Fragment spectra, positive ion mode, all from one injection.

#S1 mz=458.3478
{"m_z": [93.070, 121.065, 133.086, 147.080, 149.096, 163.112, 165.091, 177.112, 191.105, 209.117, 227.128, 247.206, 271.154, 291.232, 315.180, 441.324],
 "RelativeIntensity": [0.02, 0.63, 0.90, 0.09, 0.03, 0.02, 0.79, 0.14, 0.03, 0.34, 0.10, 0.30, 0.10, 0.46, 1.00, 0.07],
 "ann": ["", "C8H9O+", "", "C10H11O+", "", "", "C10H13O2+", "", "", "C12H17O3+", "C12H19O4+", "C17H27O+", "C14H23O5+", "", "C16H27O6+", "C25H45O6+"]}
Ion C25H48NO6+, likely [M+NH4]+ of C25H44O6; structure open. tR 933 s.
Chance of each structure for C25H44O6 [M+NH4]+: CCCCCCC(C)(C)c1ccc(OCCOCCOCCOCCOCCO)cc1, p=43%; CCCCCCCCCc1ccc(OCCOCCOCCOCCOCCO)cc1, p=11%; CCCCCC(C)(CC)c1ccc(OCCOCCOCCOCCOCCO)cc1, p=4%; CCC(C)CCC(CC)c1ccc(OCCOCCOCCOCCOCCO)cc1, p=4%; none of these, p=38%

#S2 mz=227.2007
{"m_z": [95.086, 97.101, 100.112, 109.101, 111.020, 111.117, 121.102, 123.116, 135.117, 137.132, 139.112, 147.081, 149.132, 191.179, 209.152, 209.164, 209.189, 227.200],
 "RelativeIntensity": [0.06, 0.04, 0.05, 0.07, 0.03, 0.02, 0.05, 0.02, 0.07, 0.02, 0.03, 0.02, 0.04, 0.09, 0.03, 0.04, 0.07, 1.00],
 "ann": ["C7H11+", "C7H13+", "", "C8H13+", "", "C8H15+", "C9H13+", "C9H15+", "", "C10H17+", "C9H15O+", "", "C11H17+", "C14H23+", "", "", "C14H25O+", "C14H27O2+ precursor"]}
Composition C14H27O2+; not identified further. tR 905 s.

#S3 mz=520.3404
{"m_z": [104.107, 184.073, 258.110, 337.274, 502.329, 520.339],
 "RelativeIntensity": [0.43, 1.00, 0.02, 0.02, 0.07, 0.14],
 "ann": ["C5H14NO+", "C5H15NO4P+", "", "", "C26H49NO6P+", "C26H51NO7P+ precursor"]}
Level 3: LPC 18:2 | C26H50NO7P | [M+H]+. Double-bond position and branching are not determined. tR 907 s.

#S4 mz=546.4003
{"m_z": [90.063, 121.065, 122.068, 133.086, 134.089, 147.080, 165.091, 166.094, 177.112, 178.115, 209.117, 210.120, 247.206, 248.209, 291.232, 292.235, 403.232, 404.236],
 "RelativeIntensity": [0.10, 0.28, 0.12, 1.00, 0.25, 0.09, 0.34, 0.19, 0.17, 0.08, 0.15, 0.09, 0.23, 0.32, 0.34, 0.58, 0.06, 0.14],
 "ann": ["", "C8H9O+", "", "", "", "C10H11O+", "C10H13O2+", "", "", "", "C12H17O3+", "", "C17H27O+", "", "C19H31O2+", "", "C20H35O8+", ""]}
Ion C29H56NO8+, likely [M+NH4]+ of C29H52O8; structure open. tR 903 s.
Chance of each structure for C29H52O8 [M+NH4]+: CCCCCCCCCc1ccc(OCCOCCOCCOCCOCCOCCOCCO)cc1, p=35%; CCCCCCC(C)(C)c1ccc(OCCOCCOCCOCCOCCOCCOCCO)cc1, p=15%; none of these, p=50%

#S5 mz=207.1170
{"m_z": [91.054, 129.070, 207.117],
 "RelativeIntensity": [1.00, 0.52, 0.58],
 "ann": ["C7H7+", "C10H9+", "C16H15+ precursor"]}
Composition C16H15+; not identified further. tR 864 s.

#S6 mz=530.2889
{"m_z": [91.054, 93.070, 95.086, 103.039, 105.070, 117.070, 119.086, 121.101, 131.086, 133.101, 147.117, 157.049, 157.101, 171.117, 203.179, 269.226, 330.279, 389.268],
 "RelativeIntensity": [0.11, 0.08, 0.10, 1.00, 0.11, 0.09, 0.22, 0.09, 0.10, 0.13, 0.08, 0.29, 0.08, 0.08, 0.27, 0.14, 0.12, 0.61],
 "ann": ["C7H7+", "C7H9+", "C7H11+", "C4H7O3+", "C8H9+", "C9H9+", "C9H11+", "C9H13+", "C10H11+", "C10H13+", "C11H15+", "C7H9O4+", "C12H13+", "C13H15+", "C15H23+", "C20H29+", "C22H36NO+", "C24H37O4+"]}
Ion C26H45NO8P+, likely [M+H]+ of C26H44NO8P; structure open. Class: Glycerophospholipids. tR 913 s.
Chance of each structure for C26H44NO8P [M+H]+: CCCCCC=CCC=CCC=CCC=CCCCC(=O)OCC(COP(=O)(O)OCCN)OC=O (in silico), p=7%; CCCCCC=CCC=CCC=CCC=CCCCC(=O)OC(COC=O)COP(=O)(O)OCCN (in silico), p=6%; none of these, p=87%

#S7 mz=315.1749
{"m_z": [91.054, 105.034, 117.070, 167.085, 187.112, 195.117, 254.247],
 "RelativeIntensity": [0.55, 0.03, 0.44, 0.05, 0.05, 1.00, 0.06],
 "ann": ["C7H7+", "", "C9H9+", "C13H11+", "C13H15O+", "C15H15+", ""]}
Ion formula probably C23H23O+. tR 875 s.

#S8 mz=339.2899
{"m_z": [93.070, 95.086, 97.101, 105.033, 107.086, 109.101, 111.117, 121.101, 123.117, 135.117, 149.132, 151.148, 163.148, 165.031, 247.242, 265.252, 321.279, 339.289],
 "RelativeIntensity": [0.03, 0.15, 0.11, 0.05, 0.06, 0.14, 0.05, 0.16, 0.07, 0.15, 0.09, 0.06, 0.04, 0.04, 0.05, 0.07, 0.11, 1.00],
 "ann": ["C7H9+", "C7H11+", "C7H13+", "C7H5O+", "C8H11+", "C8H13+", "C8H15+", "C9H13+", "C9H15+", "C10H15+", "C11H17+", "C11H19+", "C12H19+", "", "C18H31+", "C18H33O+", "C21H37O2+", "C21H39O3+ precursor"]}
Composition C21H39O3+; not identified further. tR 857 s.

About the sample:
Organism: Homo sapiens
Mass spectrometer: LTQ Orbitrap Velos
Sample metadata: strain: Calu-3; extract: MPLEx chloroform/methanol, organic phase (lipids); method: lipidomics LC-MS/MS, positive mode, C18 column, LTQ Orbitrap Velos; treatment: pandemic H1N1 influenza virus (Cal04); time: 12 h; material: cultured lung cells, lipid extract
Data set: Human Calu-3 cell lipidome response to H1N1
Accession: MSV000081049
